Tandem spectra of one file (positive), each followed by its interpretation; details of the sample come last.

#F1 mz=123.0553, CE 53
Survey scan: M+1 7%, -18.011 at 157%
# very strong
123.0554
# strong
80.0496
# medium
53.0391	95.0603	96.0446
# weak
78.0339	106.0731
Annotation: Ion formula C6H7N2O+; adduct and structure open. Class: Pyridines and derivatives. RT 13.5 min.
Peak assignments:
- 123.0554: precursor
- 96.0446: C5H6NO+
- 95.0603: C5H7N2+
- 80.0496: C5H6N+
- 78.0339: C5H4N+
- 53.0391: C4H5+

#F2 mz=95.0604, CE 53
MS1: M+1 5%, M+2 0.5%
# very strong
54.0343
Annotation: Ion formula C5H7N2+; adduct and structure open. RT 13.3 min.
Peak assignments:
- 54.0343: C3H4N+

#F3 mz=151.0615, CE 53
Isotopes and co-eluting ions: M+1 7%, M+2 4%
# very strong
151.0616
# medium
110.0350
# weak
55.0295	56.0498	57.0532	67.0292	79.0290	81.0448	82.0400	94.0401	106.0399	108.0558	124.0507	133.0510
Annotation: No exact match. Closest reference: Hypoxanthine, O=c1[nH]cnc2[nH]cnc12 ([M+H]+ 137.0458), shifted by +14.0157 (+CH2). So [M+H]+ of C6H6N4O. The formula is firmer than the structure. RT 12.8 min.
Peak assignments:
- 151.0616: precursor
- 133.0510: C6H5N4+
- 124.0507: C5H6N3O+
- 110.0350: C4H4N3O+
- 108.0558: C5H6N3+
- 106.0399: C5H4N3+
- 94.0401: C4H4N3+
- 82.0400: C3H4N3+
- 81.0448: C4H5N2+
- 79.0290: C4H3N2+
- 67.0292: C3H3N2+
- 55.0295: C2H3N2+

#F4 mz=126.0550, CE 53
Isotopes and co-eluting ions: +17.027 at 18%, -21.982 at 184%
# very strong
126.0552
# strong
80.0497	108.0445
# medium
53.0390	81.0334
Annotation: Ion C6H8NO2+, likely [M+H]+ of C6H7NO2; structure open. RT 13.5 min.
Peak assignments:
- 126.0552: precursor
- 108.0445: C6H6NO+
- 81.0334: C5H5O+
- 80.0497: C5H6N+
- 53.0390: C4H5+
Chance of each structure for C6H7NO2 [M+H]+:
- 4-Aminocatechol, Nc1ccc(O)c(O)c1 6%
- 3-aminobenzene-1,2-diol, Nc1cccc(O)c1O 4%
- not listed 90%

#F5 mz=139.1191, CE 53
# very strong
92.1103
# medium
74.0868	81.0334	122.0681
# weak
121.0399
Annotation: No annotation. RT 13.0 min.

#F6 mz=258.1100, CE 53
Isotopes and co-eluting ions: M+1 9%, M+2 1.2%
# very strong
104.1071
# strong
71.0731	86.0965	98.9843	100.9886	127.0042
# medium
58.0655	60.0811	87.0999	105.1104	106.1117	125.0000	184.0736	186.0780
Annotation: Tentative: Glycero-3-phosphocholine (C8H21NO6P, [M]+), C[N+](C)(C)CCOP(=O)(O)OCC(O)CO, or a close isomer. Class: Lipids and lipid-like molecules / Glycerophospholipids. RT 13.4 min.
Peak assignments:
- 184.0736: C5H15NO4P+
- 125.0000: C2H6O4P+
- 104.1071: C5H14NO+
- 98.9843: H4O4P+
- 86.0965: C5H12N+
- 60.0811: C3H10N+
- 58.0655: C3H8N+

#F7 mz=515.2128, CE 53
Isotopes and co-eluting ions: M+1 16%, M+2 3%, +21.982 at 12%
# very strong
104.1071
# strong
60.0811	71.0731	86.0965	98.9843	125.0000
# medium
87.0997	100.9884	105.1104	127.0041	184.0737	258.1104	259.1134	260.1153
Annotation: Ion formula C16H41N2O12P2+; adduct and structure open. Class: Glycerophospholipids. RT 13.5 min.
Peak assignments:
- 260.1153: C14H16N2O3+•
- 258.1104: C8H21NO6P+
- 184.0737: C5H15NO4P+
- 125.0000: C2H6O4P+
- 104.1071: C5H14NO+
- 98.9843: H4O4P+
- 86.0965: C5H12N+
- 60.0811: C3H10N+
Chance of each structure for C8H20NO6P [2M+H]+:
- Glycero-3-phosphocholine, C[N+](C)(C)CCOP(=O)([O-])OCC(O)CO 30%
- not listed 70%

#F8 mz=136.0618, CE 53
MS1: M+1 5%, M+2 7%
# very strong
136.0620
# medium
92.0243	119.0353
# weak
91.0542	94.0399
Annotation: Ion formula C5H6N5+; adduct and structure open. Class: Imidazopyrimidines. RT 13.2 min.
Peak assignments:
- 136.0620: precursor
- 119.0353: C5H3N4+
- 94.0399: C4H4N3+
- 92.0243: C4H2N3+

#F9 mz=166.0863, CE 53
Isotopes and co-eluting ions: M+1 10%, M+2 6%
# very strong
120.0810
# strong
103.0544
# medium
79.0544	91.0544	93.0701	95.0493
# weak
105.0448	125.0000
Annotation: Putatively Phenylalanine (C9H11NO2, [M+H]+): NC(Cc1ccccc1)C(=O)O. Belongs to Organic acids and derivatives / Carboxylic acids and derivatives. RT 13.5 min.
Peak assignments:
- 120.0810: C8H10N+ phenylalanine immonium
- 103.0544: C8H7+
- 95.0493: C6H7O+
- 93.0701: C7H9+
- 91.0544: C7H7+ benzyl/tropylium
- 79.0544: C6H7+

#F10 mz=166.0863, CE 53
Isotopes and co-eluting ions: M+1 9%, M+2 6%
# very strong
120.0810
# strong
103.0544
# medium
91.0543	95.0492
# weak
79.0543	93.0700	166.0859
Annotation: Phenylalanine, C9H11NO2, [M+H]+, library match (level 2). SMILES NC(Cc1ccccc1)C(=O)O. Class: Organic acids and derivatives > Carboxylic acids and derivatives. RT 13.2 min.
Peak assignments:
- 166.0859: precursor
- 120.0810: C8H10N+ phenylalanine immonium
- 103.0544: C8H7+
- 95.0492: C6H7O+
- 93.0700: C7H9+
- 91.0543: C7H7+ benzyl/tropylium
- 79.0543: C6H7+

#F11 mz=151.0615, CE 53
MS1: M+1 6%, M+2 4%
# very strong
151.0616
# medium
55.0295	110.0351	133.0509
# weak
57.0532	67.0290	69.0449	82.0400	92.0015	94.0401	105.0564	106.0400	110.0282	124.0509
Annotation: Ion formula C6H7N4O+; adduct and structure open. Class: Imidazopyrimidines. RT 13.2 min.
Peak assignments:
- 151.0616: precursor
- 133.0509: C6H5N4+
- 124.0509: C5H6N3O+
- 110.0351: C4H4N3O+
- 106.0400: C5H4N3+
- 94.0401: C4H4N3+
- 92.0015: C4N2O+•
- 82.0400: C3H4N3+
- 69.0449: C3H5N2+
- 67.0290: C3H3N2+
- 55.0295: C2H3N2+

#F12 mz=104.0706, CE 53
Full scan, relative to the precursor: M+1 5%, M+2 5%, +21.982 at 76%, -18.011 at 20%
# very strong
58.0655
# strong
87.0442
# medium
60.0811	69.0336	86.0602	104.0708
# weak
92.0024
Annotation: Ion C4H10NO2+, likely [M+H]+ of C4H9NO2; structure open. RT 12.8 min.
Peak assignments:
- 104.0708: precursor
- 87.0442: C4H7O2+
- 86.0602: C4H8NO+
- 69.0336: C4H5O+
- 60.0811: C3H10N+
- 58.0655: C3H8N+

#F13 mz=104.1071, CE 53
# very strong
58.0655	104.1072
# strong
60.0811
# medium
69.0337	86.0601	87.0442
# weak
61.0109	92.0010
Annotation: Ion formula C5H14NO+; adduct and structure open. Class: Organonitrogen compounds. May be an in-source fragment. RT 13.5 min.
Peak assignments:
- 104.1072: precursor
- 60.0811: C3H10N+
- 58.0655: C3H8N+

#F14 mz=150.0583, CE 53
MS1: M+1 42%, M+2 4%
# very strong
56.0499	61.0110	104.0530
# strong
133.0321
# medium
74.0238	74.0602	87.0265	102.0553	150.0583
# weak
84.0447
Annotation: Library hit: Methionine; C5H11NO2S; [M+H]+; CSCCC(N)C(=O)O. (Organic acids and derivatives / Carboxylic acids and derivatives). RT 13.5 min.
Peak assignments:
- 150.0583: precursor
- 133.0321: C5H9O2S+
- 104.0530: C4H10NS+
- 102.0553: C4H8NO2+
- 87.0265: C4H7S+
- 84.0447: C4H6NO+
- 74.0602: C3H8NO+
- 74.0238: C2H4NO2+
- 61.0110: C2H5S+
- 56.0499: C3H6N+

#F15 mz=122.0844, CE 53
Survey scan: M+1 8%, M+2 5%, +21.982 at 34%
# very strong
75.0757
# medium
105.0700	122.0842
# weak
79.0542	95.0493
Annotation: Unknown. RT 13.0 min.

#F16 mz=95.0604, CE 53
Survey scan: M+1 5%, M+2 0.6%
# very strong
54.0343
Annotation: Ion formula C5H7N2+; adduct and structure open. RT 12.9 min.
Peak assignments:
- 54.0343: C3H4N+

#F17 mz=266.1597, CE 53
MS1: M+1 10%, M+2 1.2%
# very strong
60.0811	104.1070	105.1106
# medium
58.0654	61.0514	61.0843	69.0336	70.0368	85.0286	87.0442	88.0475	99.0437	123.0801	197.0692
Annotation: Ion C11H24NO6+, likely [M]+ of C11H24NO6; structure open. Class: Organooxygen compounds. RT 13.0 min.
Peak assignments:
- 123.0801: C8H11O+
- 104.1070: C5H14NO+
- 99.0437: C5H7O2+
- 87.0442: C4H7O2+
- 85.0286: C4H5O2+
- 69.0336: C4H5O+
- 60.0811: C3H10N+
- 58.0654: C3H8N+
Chance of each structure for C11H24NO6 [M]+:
- C[N+](C)(C)CCOC1OC(CO)C(O)C(O)C1O 45%
- C[N+](C)(C)CCOCC1OC(O)C(O)C(O)C1O 3%
- not listed 52%

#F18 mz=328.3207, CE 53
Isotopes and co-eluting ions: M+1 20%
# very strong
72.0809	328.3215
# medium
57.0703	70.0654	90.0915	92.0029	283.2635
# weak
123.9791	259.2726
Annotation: Ion C20H42NO2+, likely [M+H]+ of C20H41NO2; structure open. Class: Fatty Acyls. RT 13.1 min.
Peak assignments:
- 328.3215: precursor
- 283.2635: C18H35O2+
- 90.0915: C4H12NO+
- 72.0809: C4H10N+
- 70.0654: C4H8N+
- 57.0703: C4H9+
Chance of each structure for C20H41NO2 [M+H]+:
- 2-(dimethylamino)ethyl hexadecanoate, CCCCCCCCCCCCCCCC(=O)OCCN(C)C 16%
- 1-(dimethylamino)ethyl hexadecanoate, CCCCCCCCCCCCCCCC(=O)OC(C)N(C)C 9%
- not listed 75%

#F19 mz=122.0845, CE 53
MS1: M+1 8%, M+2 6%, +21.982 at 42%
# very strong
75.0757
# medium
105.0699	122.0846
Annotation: Not annotated. RT 13.4 min.

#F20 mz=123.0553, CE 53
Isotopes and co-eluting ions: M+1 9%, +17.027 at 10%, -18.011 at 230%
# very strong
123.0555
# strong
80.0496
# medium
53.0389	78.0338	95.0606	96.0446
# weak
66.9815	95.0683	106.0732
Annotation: Ion formula C6H7N2O+; adduct and structure open. Class: Pyridines and derivatives. RT 13.1 min.
Peak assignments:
- 123.0555: precursor
- 96.0446: C5H6NO+
- 95.0606: C5H7N2+
- 80.0496: C5H6N+
- 78.0338: C5H4N+
- 53.0389: C4H5+

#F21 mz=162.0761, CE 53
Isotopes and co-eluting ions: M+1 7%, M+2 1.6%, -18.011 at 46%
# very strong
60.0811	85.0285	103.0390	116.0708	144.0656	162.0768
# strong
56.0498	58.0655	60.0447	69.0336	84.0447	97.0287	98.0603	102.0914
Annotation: Ion formula C6H12NO4+; adduct and structure open. RT 13.2 min.
Peak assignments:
- 162.0768: precursor
- 144.0656: C6H10NO3+
- 116.0708: C5H10NO2+
- 103.0390: C4H7O3+
- 98.0603: C5H8NO+
- 97.0287: C5H5O2+
- 85.0285: C4H5O2+
- 84.0447: C4H6NO+
- 69.0336: C4H5O+
- 60.0811: C3H10N+
- 60.0447: C2H6NO+
- 58.0655: C3H8N+
- 56.0498: C3H6N+

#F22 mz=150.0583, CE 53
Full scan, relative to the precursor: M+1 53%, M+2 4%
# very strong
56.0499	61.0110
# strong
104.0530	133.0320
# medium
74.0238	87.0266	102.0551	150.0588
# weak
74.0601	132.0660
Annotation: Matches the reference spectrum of Methionine. Formula C5H11NO2S, ion [M+H]+, structure CSCCC(N)C(=O)O. Compound class: Organic acids and derivatives / Carboxylic acids and derivatives. RT 13.2 min.
Peak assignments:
- 150.0588: precursor
- 133.0320: C5H9O2S+
- 104.0530: C4H10NS+
- 102.0551: C4H8NO2+
- 87.0266: C4H7S+
- 74.0601: C3H8NO+
- 74.0238: C2H4NO2+
- 61.0110: C2H5S+
- 56.0499: C3H6N+

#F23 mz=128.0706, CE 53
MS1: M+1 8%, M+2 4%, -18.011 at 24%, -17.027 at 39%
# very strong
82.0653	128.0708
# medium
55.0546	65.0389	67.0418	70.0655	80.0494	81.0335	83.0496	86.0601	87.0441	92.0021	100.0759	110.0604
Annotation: Ion formula C6H10NO2+; adduct and structure open. RT 13.4 min.
Peak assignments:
- 128.0708: precursor
- 110.0604: C6H8NO+
- 100.0759: C5H10NO+
- 87.0441: C4H7O2+
- 86.0601: C4H8NO+
- 83.0496: C5H7O+
- 82.0653: C5H8N+
- 81.0335: C5H5O+
- 80.0494: C5H6N+
- 70.0655: C4H8N+
- 65.0389: C5H5+
- 55.0546: C4H7+

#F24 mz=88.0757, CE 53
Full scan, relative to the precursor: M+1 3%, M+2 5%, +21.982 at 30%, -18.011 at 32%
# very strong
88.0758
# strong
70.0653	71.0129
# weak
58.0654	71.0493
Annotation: Ion C4H10NO+, likely [M+H]+ of C4H9NO; structure open. RT 13.3 min.
Peak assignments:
- 88.0758: precursor
- 71.0493: C4H7O+
- 70.0653: C4H8N+
- 58.0654: C3H8N+
Chance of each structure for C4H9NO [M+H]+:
- 2-(1-Aziridinyl)ethanol, OCCN1CC1 15%
- pyrrolidin-3-ol, OC1CCNC1 6%
- Morpholine, C1COCCN1 6%
- 3-aminobutan-2-one, CC(=O)C(C)N 4%
- not listed 69%

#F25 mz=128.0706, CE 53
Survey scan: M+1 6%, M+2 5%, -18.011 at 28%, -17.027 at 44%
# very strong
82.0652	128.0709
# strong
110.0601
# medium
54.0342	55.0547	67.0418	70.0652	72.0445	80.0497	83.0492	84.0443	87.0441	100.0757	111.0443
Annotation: Ion formula C6H10NO2+; adduct and structure open. RT 13.0 min.
Peak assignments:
- 128.0709: precursor
- 111.0443: C6H7O2+
- 110.0601: C6H8NO+
- 100.0757: C5H10NO+
- 87.0441: C4H7O2+
- 84.0443: C4H6NO+
- 83.0492: C5H7O+
- 82.0652: C5H8N+
- 80.0497: C5H6N+
- 72.0445: C3H6NO+
- 70.0652: C4H8N+
- 55.0547: C4H7+
- 54.0342: C3H4N+

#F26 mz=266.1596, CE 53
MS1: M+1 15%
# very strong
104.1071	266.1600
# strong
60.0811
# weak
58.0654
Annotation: Ion formula C11H24NO6+; adduct and structure open. Class: Organooxygen compounds. RT 13.5 min.
Peak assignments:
- 266.1600: precursor
- 104.1071: C5H14NO+
- 60.0811: C3H10N+
- 58.0654: C3H8N+

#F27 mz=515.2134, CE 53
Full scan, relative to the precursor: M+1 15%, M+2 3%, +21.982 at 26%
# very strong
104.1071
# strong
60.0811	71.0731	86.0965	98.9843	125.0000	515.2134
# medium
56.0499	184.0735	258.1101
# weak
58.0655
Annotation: Ion formula C16H41N2O12P2+; adduct and structure open. Class: Glycerophospholipids. RT 13.4 min.
Peak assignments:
- 515.2134: precursor
- 258.1101: C8H21NO6P+
- 184.0735: C5H15NO4P+
- 125.0000: C2H6O4P+
- 104.1071: C5H14NO+
- 98.9843: H4O4P+
- 86.0965: C5H12N+
- 60.0811: C3H10N+
- 58.0655: C3H8N+
- 56.0499: C3H6N+
Chance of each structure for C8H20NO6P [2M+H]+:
- Glycero-3-phosphocholine, C[N+](C)(C)CCOP(=O)([O-])OCC(O)CO 30%
- not listed 70%

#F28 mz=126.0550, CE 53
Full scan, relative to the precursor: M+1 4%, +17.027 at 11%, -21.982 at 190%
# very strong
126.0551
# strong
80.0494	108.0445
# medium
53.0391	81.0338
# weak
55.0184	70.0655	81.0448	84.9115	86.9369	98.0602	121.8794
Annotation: Ion C6H8NO2+, likely [M+H]+ of C6H7NO2; structure open. RT 13.1 min.
Peak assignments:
- 126.0551: precursor
- 108.0445: C6H6NO+
- 98.0602: C5H8NO+
- 81.0338: C5H5O+
- 80.0494: C5H6N+
- 70.0655: C4H8N+
- 55.0184: C3H3O+
- 53.0391: C4H5+
Chance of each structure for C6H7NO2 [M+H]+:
- 4-Aminocatechol, Nc1ccc(O)c(O)c1 6%
- 3-aminobenzene-1,2-diol, Nc1cccc(O)c1O 4%
- not listed 90%

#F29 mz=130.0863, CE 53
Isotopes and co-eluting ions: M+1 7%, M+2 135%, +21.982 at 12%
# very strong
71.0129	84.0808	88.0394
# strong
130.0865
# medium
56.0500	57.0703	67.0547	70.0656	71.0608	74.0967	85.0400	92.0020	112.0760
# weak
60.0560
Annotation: Ion C6H12NO2+, likely [M+H]+ of C6H11NO2; structure open. Class: Carboxylic acids and derivatives. RT 13.4 min.
Peak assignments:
- 130.0865: precursor
- 112.0760: C6H10NO+
- 88.0394: C3H6NO2+
- 84.0808: C5H10N+
- 74.0967: C4H12N+
- 71.0129: C3H3O2+
- 70.0656: C4H8N+
- 67.0547: C5H7+
- 57.0703: C4H9+
- 56.0500: C3H6N+
Chance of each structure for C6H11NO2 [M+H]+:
- Pipecolic acid, O=C(O)C1CCCCN1 33%
- 2-iminohexanoic acid, CCCCC(=N)C(=O)O 4%
- not listed 63%

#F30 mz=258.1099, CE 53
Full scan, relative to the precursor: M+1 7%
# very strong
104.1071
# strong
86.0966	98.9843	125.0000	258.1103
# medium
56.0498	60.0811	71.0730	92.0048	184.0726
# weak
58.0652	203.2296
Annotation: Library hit: Glycero-3-phosphocholine; C8H21NO6P; [M]+; C[N+](C)(C)CCOP(=O)(O)OCC(O)CO. Belongs to Lipids and lipid-like molecules > Glycerophospholipids. RT 13.1 min.
Peak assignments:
- 258.1103: precursor
- 184.0726: C5H15NO4P+ phosphocholine head group
- 125.0000: C2H6O4P+
- 104.1071: C5H14NO+ choline
- 98.9843: H4O4P+
- 86.0966: C5H12N+
- 60.0811: C3H10N+ protonated trimethylamine
- 58.0652: C3H8N+ dimethyliminium
- 56.0498: C3H6N+

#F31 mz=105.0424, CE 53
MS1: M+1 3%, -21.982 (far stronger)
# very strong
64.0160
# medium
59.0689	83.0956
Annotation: Ion formula C4H6N2Na+; adduct and structure open. Another ion of the same compound would help confirm this. RT 12.8 min.
Peak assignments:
- 64.0160: C2H3NNa+

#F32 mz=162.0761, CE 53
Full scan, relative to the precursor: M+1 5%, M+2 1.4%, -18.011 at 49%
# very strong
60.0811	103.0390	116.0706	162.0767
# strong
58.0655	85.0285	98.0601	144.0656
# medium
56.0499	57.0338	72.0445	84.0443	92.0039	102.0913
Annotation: Ion formula C6H12NO4+; adduct and structure open. RT 12.8 min.
Peak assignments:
- 162.0767: precursor
- 144.0656: C6H10NO3+
- 116.0706: C5H10NO2+
- 103.0390: C4H7O3+
- 98.0601: C5H8NO+
- 85.0285: C4H5O2+
- 84.0443: C4H6NO+
- 72.0445: C3H6NO+
- 60.0811: C3H10N+
- 58.0655: C3H8N+
- 57.0338: C3H5O+
- 56.0499: C3H6N+
Chance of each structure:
- Glucosamine, NC1C(O)OC(CO)C(O)C1O as [M+H-H2O]+ 4%
- 6-(aminomethyl)oxane-2,3,4,5-tetrol, NCC1OC(O)C(O)C(O)C1O as [M+H-H2O]+ 4%
- 4-amino-2,6-dioxabicyclo[3.2.1]octane-3,8-diol, NC1C(O)OC2COC1C2O as [M+H]+ 4%
- not listed 88%

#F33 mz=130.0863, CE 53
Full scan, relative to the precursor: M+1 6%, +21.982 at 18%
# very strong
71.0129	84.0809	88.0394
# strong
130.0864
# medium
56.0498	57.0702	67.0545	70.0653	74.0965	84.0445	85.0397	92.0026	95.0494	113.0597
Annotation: Ion C6H12NO2+, likely [M+H]+ of C6H11NO2; structure open. Class: Carboxylic acids and derivatives. RT 13.0 min.
Peak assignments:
- 130.0864: precursor
- 113.0597: C6H9O2+
- 95.0494: C6H7O+
- 88.0394: C3H6NO2+
- 84.0809: C5H10N+
- 84.0445: C4H6NO+
- 74.0965: C4H12N+
- 71.0129: C3H3O2+
- 70.0653: C4H8N+
- 67.0545: C5H7+
- 57.0702: C4H9+
- 56.0498: C3H6N+
Chance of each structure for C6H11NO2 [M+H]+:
- Pipecolic acid, O=C(O)C1CCCCN1 33%
- 2-iminohexanoic acid, CCCCC(=N)C(=O)O 4%
- not listed 63%

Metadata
Source: Mus musculus
Instrument: Thermo Q Exactive Orbitrap
Material: duodenum intestinal content
Time: 4 h after injection
Treatment: vehicle (saline)
Sample: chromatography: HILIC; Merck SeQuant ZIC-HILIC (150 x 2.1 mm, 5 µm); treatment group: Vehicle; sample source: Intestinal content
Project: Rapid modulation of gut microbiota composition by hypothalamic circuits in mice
